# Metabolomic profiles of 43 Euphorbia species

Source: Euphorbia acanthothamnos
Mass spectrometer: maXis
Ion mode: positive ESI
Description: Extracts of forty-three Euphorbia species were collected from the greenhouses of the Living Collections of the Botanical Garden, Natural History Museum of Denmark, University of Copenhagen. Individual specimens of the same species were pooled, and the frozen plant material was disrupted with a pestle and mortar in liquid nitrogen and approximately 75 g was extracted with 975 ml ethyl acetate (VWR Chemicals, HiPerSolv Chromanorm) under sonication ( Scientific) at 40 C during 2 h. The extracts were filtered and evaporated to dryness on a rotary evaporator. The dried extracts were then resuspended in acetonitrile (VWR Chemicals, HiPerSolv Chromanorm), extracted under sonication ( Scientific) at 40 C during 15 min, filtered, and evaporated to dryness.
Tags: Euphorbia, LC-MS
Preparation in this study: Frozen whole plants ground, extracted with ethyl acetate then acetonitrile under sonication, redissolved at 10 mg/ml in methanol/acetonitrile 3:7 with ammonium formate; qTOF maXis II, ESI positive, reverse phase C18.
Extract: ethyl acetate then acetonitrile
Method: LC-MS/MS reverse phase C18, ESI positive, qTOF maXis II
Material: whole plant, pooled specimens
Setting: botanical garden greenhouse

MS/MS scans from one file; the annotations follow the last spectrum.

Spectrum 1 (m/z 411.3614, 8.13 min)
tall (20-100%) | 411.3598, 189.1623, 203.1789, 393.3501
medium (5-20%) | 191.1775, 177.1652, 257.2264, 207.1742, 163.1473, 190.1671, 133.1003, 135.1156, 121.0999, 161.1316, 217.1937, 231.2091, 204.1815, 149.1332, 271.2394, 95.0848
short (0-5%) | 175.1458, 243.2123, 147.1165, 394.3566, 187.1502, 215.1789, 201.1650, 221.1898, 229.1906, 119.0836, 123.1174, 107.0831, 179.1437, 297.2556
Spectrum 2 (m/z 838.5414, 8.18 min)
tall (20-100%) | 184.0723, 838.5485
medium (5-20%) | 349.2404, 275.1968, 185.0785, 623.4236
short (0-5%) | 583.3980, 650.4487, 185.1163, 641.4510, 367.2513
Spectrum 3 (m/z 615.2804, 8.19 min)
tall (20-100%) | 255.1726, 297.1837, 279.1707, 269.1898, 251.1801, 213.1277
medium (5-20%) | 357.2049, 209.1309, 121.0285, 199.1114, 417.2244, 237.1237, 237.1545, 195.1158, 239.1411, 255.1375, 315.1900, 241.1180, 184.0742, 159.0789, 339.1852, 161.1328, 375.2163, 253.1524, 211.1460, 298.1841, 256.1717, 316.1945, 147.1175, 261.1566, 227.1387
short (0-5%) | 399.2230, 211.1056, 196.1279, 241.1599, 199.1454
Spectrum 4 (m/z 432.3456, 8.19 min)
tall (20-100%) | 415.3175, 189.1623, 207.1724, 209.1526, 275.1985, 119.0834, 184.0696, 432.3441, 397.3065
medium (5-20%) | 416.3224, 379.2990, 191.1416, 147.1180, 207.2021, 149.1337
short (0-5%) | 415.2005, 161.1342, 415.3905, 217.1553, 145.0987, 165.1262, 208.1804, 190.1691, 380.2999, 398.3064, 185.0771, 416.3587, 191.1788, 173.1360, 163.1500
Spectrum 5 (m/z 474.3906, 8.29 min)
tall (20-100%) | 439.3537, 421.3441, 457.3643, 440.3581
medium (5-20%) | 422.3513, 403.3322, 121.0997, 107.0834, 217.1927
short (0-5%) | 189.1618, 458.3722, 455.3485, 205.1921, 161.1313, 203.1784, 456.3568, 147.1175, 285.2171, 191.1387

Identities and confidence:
1 (411.3614): Composition C29H47O+; not identified further.
2 (838.5414): Level 4: C49H77NO8P+.
3 (615.2804): Assigned ions: 357.2049 C22H29O4+, 297.1837 C20H25O2+, 255.1726 C18H23O+, 209.1309 C16H17+, 199.1114 C14H15O+, 121.0285 C7H5O2+. Composition C33H43O11+; not identified further. Class: Prenol lipids.
4 (432.3456): Likely formula C27H42O3 ([M+NH4]+, ion C27H46NO3+).
5 (474.3906): Likely formula C30H48O3 ([M+NH4]+, ion C30H52NO3+).
